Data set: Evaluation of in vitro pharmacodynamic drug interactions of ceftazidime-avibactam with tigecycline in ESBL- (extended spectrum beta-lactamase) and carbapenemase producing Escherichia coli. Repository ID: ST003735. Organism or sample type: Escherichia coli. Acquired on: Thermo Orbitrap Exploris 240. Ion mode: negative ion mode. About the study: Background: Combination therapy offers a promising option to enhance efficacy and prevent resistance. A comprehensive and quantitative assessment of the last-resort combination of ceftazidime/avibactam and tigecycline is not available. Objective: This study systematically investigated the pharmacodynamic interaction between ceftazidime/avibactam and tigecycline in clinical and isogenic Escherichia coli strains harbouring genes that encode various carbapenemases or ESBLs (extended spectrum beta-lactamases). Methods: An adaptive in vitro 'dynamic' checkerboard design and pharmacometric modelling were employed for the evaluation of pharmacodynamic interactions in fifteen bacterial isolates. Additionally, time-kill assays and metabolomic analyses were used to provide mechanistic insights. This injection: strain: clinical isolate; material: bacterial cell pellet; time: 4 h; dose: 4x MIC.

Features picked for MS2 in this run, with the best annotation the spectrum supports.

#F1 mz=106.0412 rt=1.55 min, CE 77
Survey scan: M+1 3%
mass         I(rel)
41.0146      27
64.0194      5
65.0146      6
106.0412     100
Ion C5H4N3-, likely [M-H]- of C5H5N3; structure open. (p = 0.90).
Structure candidates for C5H5N3 [M-H]-, most likely first: 0.11 5-ethynyl-1H-imidazol-2-amine, C#Cc1cnc(N)[nH]1; 0.04 CC(CC#N)=NC#N (in silico); 0.85 none of these
Annotated peaks: 106.0412: C5H4N3- precursor; 65.0146: C3HN2- loss of C2H3N; 64.0194: C4H2N- loss of CH2N2

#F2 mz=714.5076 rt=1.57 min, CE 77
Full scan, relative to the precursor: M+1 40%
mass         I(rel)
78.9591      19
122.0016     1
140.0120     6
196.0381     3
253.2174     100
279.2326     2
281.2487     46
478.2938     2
Lipid: PE 16:1_18:1 (C39H74NO8P, [M-H]-).
Annotated peaks: 281.2487: C18H33O2-; 253.2174: C16H29O2-; 140.0120: C2H7NO4P-; 78.9591: O3P-

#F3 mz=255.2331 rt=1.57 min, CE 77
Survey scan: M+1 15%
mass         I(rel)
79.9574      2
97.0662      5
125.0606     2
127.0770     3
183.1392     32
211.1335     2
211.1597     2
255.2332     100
Composition C16H31O2-; not identified further. Likely class: Fatty Acyls. May be an in-source fragment. (p = 0.99).
Annotated peaks: 255.2332: C16H31O2- precursor; 183.1392: C11H19O2- loss of C5H12; 127.0770: C7H11O2-; 97.0662: C6H9O-

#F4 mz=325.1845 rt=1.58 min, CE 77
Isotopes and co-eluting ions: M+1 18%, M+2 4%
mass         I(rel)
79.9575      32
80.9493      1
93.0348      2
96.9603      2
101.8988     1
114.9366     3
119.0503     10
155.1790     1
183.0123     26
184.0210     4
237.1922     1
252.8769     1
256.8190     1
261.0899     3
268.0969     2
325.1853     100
Ion C18H29O3S-, likely [M-H]- of C18H30O3S; structure open. Likely class: Benzene and substituted derivatives. (p = 0.97).
Structure candidates for C18H30O3S [M-H]-, most likely first: 0.14 4-dodecan-3-ylbenzenesulfonic acid, CCCCCCCCCC(CC)c1ccc(S(=O)(=O)O)cc1; 0.05 2-dodecan-3-ylbenzenesulfonic acid, CCCCCCCCCC(CC)c1ccccc1S(=O)(=O)O; 0.05 4-dodecan-2-ylbenzenesulfonic acid, CCCCCCCCCCC(C)c1ccc(S(=O)(=O)O)cc1; 0.76 none of these
Annotated peaks: 325.1853: C18H29O3S- precursor; 184.0210: C8H8O3S-•; 183.0123: C8H7O3S-; 119.0503: C8H7O-; 93.0348: C6H5O-

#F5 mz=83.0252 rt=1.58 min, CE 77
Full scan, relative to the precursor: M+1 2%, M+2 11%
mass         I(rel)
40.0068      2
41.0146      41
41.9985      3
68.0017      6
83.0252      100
Ion C3H3N2O-, likely [M-H]- of C3H4N2O; structure open. (p = 0.99).
Structure candidates for C3H4N2O [M-H]-, most likely first: 0.43 N-cyanoacetamide, CC(=O)NC#N; 0.57 none of these
Annotated peaks: 83.0252: C3H3N2O- precursor; 68.0017: C2N2O-•; 41.9985: CNO- loss of C2H3N

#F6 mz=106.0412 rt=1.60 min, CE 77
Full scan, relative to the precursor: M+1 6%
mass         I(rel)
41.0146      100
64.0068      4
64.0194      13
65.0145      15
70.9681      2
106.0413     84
Ion C5H4N3-, likely [M-H]- of C5H5N3; structure open. (p = 0.90).
Structure candidates for C5H5N3 [M-H]-, most likely first: 0.11 5-ethynyl-1H-imidazol-2-amine, C#Cc1cnc(N)[nH]1; 0.04 CC(CC#N)=NC#N (in silico); 0.85 none of these
Annotated peaks: 106.0413: C5H4N3- precursor; 65.0145: C3HN2- loss of C2H3N; 64.0194: C4H2N- loss of CH2N2

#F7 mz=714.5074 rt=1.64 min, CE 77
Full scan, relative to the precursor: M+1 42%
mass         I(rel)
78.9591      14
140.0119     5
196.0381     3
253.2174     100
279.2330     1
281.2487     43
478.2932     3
[M-H]- of PE 16:1_18:1, C39H74NO8P (rule-based lipid annotation).
Annotated peaks: 281.2487: C18H33O2-; 253.2174: C16H29O2-; 140.0119: C2H7NO4P-; 78.9591: O3P-

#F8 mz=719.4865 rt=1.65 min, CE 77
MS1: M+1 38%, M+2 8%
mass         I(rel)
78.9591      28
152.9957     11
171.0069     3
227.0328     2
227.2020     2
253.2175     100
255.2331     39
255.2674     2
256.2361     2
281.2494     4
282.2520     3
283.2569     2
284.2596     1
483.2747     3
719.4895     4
Head-group and chain ions give phosphatidylglycerol (or its isomer BMP): PG 16:0_16:1, C38H73O10P, [M-H]-.
Annotated peaks: 719.4895: C38H72O10P- precursor; 281.2494: C18H33O2-; 255.2331: C16H31O2-; 253.2175: C16H29O2-; 152.9957: C3H6O5P-; 78.9591: O3P-

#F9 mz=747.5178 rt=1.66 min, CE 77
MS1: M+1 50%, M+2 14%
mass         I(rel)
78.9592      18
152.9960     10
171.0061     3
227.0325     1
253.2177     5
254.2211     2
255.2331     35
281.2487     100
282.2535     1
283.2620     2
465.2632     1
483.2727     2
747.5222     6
[M-H]- of PG 16:0_18:1, C40H77O10P (rule-based lipid annotation).
Annotated peaks: 747.5222: C40H76O10P- precursor; 281.2487: C18H33O2-; 255.2331: C16H31O2-; 253.2177: C16H29O2-; 152.9960: C3H6O5P-; 78.9592: O3P-

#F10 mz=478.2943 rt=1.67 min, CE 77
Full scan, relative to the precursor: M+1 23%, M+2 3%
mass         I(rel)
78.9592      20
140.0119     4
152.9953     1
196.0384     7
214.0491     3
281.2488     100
Level 3: LPE 18:1 | C23H46NO7P | [M-H]-. The chain is known only by its carbons and double bonds.
Annotated peaks: 281.2488: C18H33O2-; 196.0384: C5H11NO5P-; 78.9592: O3P-

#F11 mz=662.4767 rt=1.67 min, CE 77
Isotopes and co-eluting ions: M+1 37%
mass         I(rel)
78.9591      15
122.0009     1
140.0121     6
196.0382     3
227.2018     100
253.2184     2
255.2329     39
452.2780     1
phosphatidylethanolamine; PE 14:0_16:0; C35H70NO8P; [M-H]-.
Annotated peaks: 255.2329: C16H31O2-; 227.2018: C14H27O2-; 140.0121: C2H7NO4P-; 78.9591: O3P-

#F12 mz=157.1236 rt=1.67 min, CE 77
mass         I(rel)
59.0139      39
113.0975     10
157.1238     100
Composition C9H17O2-; not identified further. May be an in-source fragment. (p = 1.00).
Annotated peaks: 157.1238: C9H17O2- precursor; 113.0975: C7H13O- loss of C2H4O; 59.0139: C2H3O2- loss of C7H14

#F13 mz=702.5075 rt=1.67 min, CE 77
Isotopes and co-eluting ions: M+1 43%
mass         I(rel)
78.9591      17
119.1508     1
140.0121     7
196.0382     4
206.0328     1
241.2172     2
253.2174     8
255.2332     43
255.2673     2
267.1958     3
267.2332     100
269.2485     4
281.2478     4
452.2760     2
phosphatidylethanolamine; PE 16:0_17:1; C38H74NO8P; [M-H]-.
Annotated peaks: 267.2332: C17H31O2-; 255.2332: C16H31O2-; 253.2174: C16H29O2-; 196.0382: C5H11NO5P-; 140.0121: C2H7NO4P-; 78.9591: O3P-

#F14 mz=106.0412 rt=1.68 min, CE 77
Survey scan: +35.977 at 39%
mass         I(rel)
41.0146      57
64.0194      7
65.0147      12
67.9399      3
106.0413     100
Ion C5H4N3-, likely [M-H]- of C5H5N3; structure open. (p = 0.90).
Structure candidates for C5H5N3 [M-H]-, most likely first: 0.11 5-ethynyl-1H-imidazol-2-amine, C#Cc1cnc(N)[nH]1; 0.04 CC(CC#N)=NC#N (in silico); 0.85 none of these
Annotated peaks: 106.0413: C5H4N3- precursor; 65.0147: C3HN2- loss of C2H3N; 64.0194: C4H2N- loss of CH2N2

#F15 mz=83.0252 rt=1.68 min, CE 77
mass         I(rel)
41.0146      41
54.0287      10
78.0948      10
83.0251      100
Composition C3H3N2O-; not identified further. (p = 1.00).
Structure candidates for C3H4N2O [M-H]-, most likely first: 0.28 1,3-Dihydroimidazol-2-one, O=c1[nH]cc[nH]1; 0.04 Cyanoacetamide, N#CCC(N)=O; 0.04 4H-1,3-oxazol-5-imine, N=C1CN=CO1; 0.64 none of these

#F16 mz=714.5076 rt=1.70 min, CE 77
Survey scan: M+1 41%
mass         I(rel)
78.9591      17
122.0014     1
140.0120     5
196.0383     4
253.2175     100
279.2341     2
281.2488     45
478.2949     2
Fragments are those of a phosphatidylethanolamine. Mass fits PE 16:1_18:1, C39H74NO8P, as [M-H]-.
Annotated peaks: 281.2488: C18H33O2-; 253.2175: C16H29O2-; 140.0120: C2H7NO4P-; 78.9591: O3P-

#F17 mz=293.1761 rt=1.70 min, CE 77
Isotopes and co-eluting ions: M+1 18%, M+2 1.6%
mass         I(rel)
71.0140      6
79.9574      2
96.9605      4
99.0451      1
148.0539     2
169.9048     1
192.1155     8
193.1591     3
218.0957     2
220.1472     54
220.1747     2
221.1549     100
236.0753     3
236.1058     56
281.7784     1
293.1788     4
No confident match or formula.

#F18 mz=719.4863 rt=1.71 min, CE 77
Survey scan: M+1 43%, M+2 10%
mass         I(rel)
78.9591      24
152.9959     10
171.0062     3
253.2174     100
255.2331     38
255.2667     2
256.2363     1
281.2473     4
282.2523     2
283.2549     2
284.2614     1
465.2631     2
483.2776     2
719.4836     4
Lipid: PG 16:0_16:1 (C38H73O10P, [M-H]-).
Annotated peaks: 719.4836: C38H72O10P- precursor; 255.2331: C16H31O2-; 253.2174: C16H29O2-; 152.9959: C3H6O5P-; 78.9591: O3P-

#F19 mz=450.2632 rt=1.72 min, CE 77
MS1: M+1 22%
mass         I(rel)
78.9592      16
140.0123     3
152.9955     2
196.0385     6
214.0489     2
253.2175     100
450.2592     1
Lipid: LPE 16:1 (C21H42NO7P, [M-H]-).
Annotated peaks: 450.2592: C21H41NO7P- precursor; 253.2175: C16H29O2-; 196.0385: C5H11NO5P-; 78.9592: O3P-

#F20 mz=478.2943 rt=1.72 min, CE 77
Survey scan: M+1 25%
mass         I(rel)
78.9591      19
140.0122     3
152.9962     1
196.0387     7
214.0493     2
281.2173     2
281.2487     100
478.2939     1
[M-H]- of LPE 18:1, C23H46NO7P (rule-based lipid annotation). The chain is known only by its carbons and double bonds.
Annotated peaks: 478.2939: C23H45NO7P- precursor; 281.2487: C18H33O2-; 196.0387: C5H11NO5P-; 78.9591: O3P-

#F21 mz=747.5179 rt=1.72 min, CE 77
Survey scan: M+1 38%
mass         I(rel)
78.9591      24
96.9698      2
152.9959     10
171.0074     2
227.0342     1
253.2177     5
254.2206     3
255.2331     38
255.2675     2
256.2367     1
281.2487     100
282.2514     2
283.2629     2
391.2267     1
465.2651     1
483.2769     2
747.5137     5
Lipid: PG 16:0_18:1 (C40H77O10P, [M-H]-). Chain lengths come from the fragments; sn-positions and double-bond positions are open.
Annotated peaks: 747.5137: C40H76O10P- precursor; 281.2487: C18H33O2-; 255.2331: C16H31O2-; 253.2177: C16H29O2-; 152.9959: C3H6O5P-; 78.9591: O3P-

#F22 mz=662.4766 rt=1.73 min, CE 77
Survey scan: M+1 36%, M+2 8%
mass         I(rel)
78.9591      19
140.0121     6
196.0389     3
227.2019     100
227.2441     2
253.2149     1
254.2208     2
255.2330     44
Fragments are those of a phosphatidylethanolamine. Mass fits PE 14:0_16:0, C35H70NO8P, as [M-H]-.
Annotated peaks: 255.2330: C16H31O2-; 227.2019: C14H27O2-; 140.0121: C2H7NO4P-; 78.9591: O3P-

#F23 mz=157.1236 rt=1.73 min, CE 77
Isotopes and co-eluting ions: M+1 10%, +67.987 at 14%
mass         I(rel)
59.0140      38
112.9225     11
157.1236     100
Composition C9H17O2-; not identified further. May be an in-source fragment. (p = 1.00).
Annotated peaks: 157.1236: C9H17O2- precursor; 59.0140: C2H3O2- loss of C7H14

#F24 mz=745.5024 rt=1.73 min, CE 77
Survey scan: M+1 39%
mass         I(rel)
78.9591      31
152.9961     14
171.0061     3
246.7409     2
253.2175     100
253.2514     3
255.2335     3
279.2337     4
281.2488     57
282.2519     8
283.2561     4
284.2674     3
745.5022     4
Level 3: PG 16:1_18:1 | C40H75O10P | [M-H]-.
Annotated peaks: 745.5022: C40H74O10P- precursor; 281.2488: C18H33O2-; 279.2337: C18H31O2-; 253.2175: C16H29O2-; 152.9961: C3H6O5P-; 78.9591: O3P-

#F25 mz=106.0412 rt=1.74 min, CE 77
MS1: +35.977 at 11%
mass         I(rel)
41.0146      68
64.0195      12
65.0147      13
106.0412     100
Ion C5H4N3-, likely [M-H]- of C5H5N3; structure open. (p = 0.90).
Structure candidates for C5H5N3 [M-H]-, most likely first: 0.11 5-ethynyl-1H-imidazol-2-amine, C#Cc1cnc(N)[nH]1; 0.04 CC(CC#N)=NC#N (in silico); 0.85 none of these
Annotated peaks: 106.0412: C5H4N3- precursor; 65.0147: C3HN2- loss of C2H3N; 64.0195: C4H2N- loss of CH2N2

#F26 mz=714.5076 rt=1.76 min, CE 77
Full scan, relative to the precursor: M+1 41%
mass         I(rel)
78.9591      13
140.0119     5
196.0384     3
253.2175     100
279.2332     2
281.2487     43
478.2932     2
Fragments are those of a phosphatidylethanolamine. Mass fits PE 16:1_18:1, C39H74NO8P, as [M-H]-.
Annotated peaks: 281.2487: C18H33O2-; 253.2175: C16H29O2-; 140.0119: C2H7NO4P-; 78.9591: O3P-

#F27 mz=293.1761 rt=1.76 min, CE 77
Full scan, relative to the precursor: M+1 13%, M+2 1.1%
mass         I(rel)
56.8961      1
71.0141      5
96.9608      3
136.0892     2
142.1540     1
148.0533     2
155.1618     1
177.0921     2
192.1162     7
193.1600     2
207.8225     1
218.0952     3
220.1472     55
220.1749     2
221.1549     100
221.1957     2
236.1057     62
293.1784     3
Unknown.

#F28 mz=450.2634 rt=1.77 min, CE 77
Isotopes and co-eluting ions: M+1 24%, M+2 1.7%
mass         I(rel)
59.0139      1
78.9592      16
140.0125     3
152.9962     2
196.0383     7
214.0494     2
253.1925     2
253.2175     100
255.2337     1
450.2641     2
[M-H]- of LPE 16:1, C21H42NO7P (rule-based lipid annotation). Double-bond position and branching are not determined.
Annotated peaks: 450.2641: C21H41NO7P- precursor; 253.2175: C16H29O2-; 196.0383: C5H11NO5P-; 78.9592: O3P-

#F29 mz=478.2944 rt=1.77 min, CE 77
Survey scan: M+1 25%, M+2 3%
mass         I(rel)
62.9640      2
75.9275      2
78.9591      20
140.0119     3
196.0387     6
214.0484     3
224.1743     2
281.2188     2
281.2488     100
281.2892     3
[M-H]- of LPE 18:1, C23H46NO7P (rule-based lipid annotation). The chain is known only by its carbons and double bonds.
Annotated peaks: 281.2488: C18H33O2-; 196.0387: C5H11NO5P-; 78.9591: O3P-
